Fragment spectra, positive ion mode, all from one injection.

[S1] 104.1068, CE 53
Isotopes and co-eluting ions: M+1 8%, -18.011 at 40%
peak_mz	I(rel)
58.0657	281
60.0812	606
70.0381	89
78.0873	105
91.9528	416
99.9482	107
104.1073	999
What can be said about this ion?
Peaks explained: 60.0812 C3H10N+, 58.0657 C3H8N+. The ion is C5H14NO+. Class: Organonitrogen compounds. It comes off at 0.9 min.

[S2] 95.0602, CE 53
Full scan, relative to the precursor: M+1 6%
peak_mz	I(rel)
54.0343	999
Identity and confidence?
The ion is C5H7N2+. It comes off at 0.0 min.

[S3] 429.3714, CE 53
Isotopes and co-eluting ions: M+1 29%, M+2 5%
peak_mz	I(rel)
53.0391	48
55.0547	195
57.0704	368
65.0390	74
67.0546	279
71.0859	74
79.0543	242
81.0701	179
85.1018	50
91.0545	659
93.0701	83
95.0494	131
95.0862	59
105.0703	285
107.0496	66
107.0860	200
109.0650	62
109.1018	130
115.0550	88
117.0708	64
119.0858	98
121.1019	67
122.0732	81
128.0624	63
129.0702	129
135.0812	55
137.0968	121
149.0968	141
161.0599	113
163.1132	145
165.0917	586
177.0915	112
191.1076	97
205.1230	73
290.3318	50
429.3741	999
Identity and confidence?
The ion is C29H49O2+. It comes off at 1.2 min.

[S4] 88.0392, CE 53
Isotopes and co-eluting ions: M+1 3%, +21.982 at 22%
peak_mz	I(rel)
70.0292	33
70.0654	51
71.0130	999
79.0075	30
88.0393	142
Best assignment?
The ion is C3H6NO2+. It comes off at 0.0 min.

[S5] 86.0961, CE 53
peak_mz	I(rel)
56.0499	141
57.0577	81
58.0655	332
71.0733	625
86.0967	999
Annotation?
Peaks explained: 58.0655 C3H8N+, 56.0499 C3H6N+. The ion is C5H12N+. Class: Organonitrogen compounds. It comes off at 0.1 min.

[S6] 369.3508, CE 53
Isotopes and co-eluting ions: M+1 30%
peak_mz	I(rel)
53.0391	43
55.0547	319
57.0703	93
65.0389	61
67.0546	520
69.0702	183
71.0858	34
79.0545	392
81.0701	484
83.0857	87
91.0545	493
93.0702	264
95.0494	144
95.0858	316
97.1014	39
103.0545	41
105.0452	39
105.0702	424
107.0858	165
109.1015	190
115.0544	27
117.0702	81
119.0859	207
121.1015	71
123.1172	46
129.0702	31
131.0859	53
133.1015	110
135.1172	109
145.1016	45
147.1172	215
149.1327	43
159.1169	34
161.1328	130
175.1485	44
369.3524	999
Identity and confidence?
Assigned ions: 105.0702 C8H9+, 91.0545 C7H7+, 81.0701 C6H9+, 79.0545 C6H7+, 67.0546 C5H7+, 55.0547 C4H7+. The ion is C27H45+. It comes off at 0.9 min.

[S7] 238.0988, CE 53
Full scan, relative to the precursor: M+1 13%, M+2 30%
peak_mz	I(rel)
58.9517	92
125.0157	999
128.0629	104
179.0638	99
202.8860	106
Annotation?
The ion is C13H17ClNO+. It comes off at 0.5 min.

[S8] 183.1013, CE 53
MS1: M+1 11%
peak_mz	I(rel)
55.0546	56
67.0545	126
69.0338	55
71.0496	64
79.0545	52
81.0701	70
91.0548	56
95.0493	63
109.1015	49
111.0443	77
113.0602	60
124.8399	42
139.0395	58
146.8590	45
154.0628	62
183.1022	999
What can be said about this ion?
Peaks explained: 113.0602 C6H9O2+, 111.0443 C6H7O2+, 95.0493 C6H7O+, 81.0701 C6H9+, 71.0496 C4H7O+, 67.0545 C5H7+. Ion C10H15O3+, likely [M+H]+ of C10H14O3; structure open. Class: Pyrans. It comes off at 0.7 min.
Structure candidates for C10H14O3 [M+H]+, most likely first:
- Isogermicidin B, CCCc1cc(O)c(CC)c(=O)o1 (0.22)
- Germicidin A/B, CCc1c(O)cc(C(C)C)oc1=O (0.12)
- 4-hydroxy-3,6-dimethyl-5-propylpyran-2-one, CCCc1c(C)oc(=O)c(C)c1O (0.08)
- 5-ethyl-4-hydroxy-6-propylpyran-2-one, CCCc1oc(=O)cc(O)c1CC (0.05)
- none of these (0.53)

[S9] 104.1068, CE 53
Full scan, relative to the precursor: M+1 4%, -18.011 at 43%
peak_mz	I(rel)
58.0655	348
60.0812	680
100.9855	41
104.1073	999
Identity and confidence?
Assigned ions: 60.0812 C3H10N+, 58.0655 C3H8N+. The ion is C5H14NO+. Class: Organonitrogen compounds. It comes off at 0.5 min.

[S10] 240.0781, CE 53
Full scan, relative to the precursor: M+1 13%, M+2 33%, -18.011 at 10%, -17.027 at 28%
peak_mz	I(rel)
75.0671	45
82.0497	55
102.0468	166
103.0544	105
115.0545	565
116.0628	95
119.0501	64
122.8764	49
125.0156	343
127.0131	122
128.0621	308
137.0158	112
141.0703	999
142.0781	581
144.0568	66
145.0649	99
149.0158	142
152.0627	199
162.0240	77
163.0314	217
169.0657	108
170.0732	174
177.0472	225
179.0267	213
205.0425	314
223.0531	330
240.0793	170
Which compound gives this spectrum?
Peaks explained: 223.0531 C12H12ClO2+, 205.0425 C12H10ClO+, 177.0472 C11H10Cl+, 141.0703 C11H9+, 125.0156 C7H6Cl+, 115.0545 C9H7+. The ion is C12H15ClNO2+. Class: Benzene and substituted derivatives. It comes off at 1.1 min.

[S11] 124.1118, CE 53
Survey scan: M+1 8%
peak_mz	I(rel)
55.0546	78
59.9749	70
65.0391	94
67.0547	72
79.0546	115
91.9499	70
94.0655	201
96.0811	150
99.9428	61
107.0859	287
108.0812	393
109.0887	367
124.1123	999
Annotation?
Fragment formulas: 108.0812 C7H10N+, 107.0859 C8H11+. The ion is C8H14N+. It comes off at 1.2 min.

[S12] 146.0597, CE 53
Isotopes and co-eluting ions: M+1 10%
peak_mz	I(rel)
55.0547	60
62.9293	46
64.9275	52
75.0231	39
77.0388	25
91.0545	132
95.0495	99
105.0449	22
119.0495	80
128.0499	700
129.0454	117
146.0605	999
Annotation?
Fragments: 128.0499 C9H6N+, 119.0495 C8H7O+, 91.0545 C7H7+. The ion is C9H8NO+. Class: Isoquinolines and derivatives. May be an in-source fragment. It comes off at 1.1 min.

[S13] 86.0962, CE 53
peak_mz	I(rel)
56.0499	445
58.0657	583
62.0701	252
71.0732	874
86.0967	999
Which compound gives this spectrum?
Peaks explained: 58.0657 C3H8N+, 56.0499 C3H6N+. The ion is C5H12N+. Class: Organonitrogen compounds. It comes off at 0.6 min.

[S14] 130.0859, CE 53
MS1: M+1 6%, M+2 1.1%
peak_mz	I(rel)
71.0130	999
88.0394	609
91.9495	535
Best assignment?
Main product ions: 88.0394 C3H6NO2+, 71.0130 C3H3O2+. The ion is C6H12NO2+. It comes off at 0.1 min.

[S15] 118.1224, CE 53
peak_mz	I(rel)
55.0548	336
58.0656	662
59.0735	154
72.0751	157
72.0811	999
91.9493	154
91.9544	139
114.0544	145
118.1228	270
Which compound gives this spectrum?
Peaks explained: 72.0811 C4H10N+, 58.0656 C3H8N+, 55.0548 C4H7+. The ion is C6H16NO+. Class: Organonitrogen compounds. It comes off at 0.4 min.
Structure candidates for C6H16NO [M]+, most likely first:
- 2-methylcholine, CC(O)C[N+](C)(C)C (0.10)
- none of these (0.90)

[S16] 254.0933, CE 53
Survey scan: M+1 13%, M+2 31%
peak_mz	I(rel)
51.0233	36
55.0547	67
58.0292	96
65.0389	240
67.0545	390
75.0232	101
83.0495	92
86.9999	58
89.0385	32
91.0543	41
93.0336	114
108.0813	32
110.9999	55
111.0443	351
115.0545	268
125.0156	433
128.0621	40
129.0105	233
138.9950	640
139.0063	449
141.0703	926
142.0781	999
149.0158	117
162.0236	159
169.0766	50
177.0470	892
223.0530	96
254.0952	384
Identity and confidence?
Main product ions: 177.0470 C11H10Cl+, 141.0703 C11H9+, 138.9950 C7H4ClO+, 125.0156 C7H6Cl+. Tentative composition C13H17ClNO2+. It comes off at 1.0 min.

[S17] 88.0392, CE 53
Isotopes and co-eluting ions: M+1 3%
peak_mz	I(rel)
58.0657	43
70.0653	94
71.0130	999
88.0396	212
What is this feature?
The ion is C3H6NO2+. It comes off at 0.4 min.

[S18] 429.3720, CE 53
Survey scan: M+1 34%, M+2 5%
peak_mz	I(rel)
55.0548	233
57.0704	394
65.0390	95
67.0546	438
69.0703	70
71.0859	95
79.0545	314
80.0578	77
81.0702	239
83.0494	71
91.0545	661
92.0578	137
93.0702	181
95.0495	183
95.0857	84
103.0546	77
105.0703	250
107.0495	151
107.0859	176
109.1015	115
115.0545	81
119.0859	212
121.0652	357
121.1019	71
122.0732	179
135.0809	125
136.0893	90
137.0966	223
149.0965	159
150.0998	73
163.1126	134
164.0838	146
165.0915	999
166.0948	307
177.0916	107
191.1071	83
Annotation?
Assigned ions: 165.0915 C10H13O2+, 91.0545 C7H7+, 67.0546 C5H7+, 57.0704 C4H9+. The ion is C29H49O2+. It comes off at 0.9 min.
Structure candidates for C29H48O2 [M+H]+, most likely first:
- Cc1c(C)c2c(c(C)c1O)C=CC(C)(CCCC(C)CCCC(C)CCCC(C)C)O2 (0.36)
- CC(=CCC1=C(C)C(=O)C(C)=C(C)C1=O)CCCC(C)CCCC(C)CCCC(C)C (0.10)
- none of these (0.54)

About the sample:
Source: Rattus norvegicus
Mass spectrometer: Thermo Q Exactive Orbitrap
This injection: treatment: fluoxetine; dose: 15 mg/kg/day; health: control (group housed); time: 3 weeks treatment; material: serum; group: Control
Dataset: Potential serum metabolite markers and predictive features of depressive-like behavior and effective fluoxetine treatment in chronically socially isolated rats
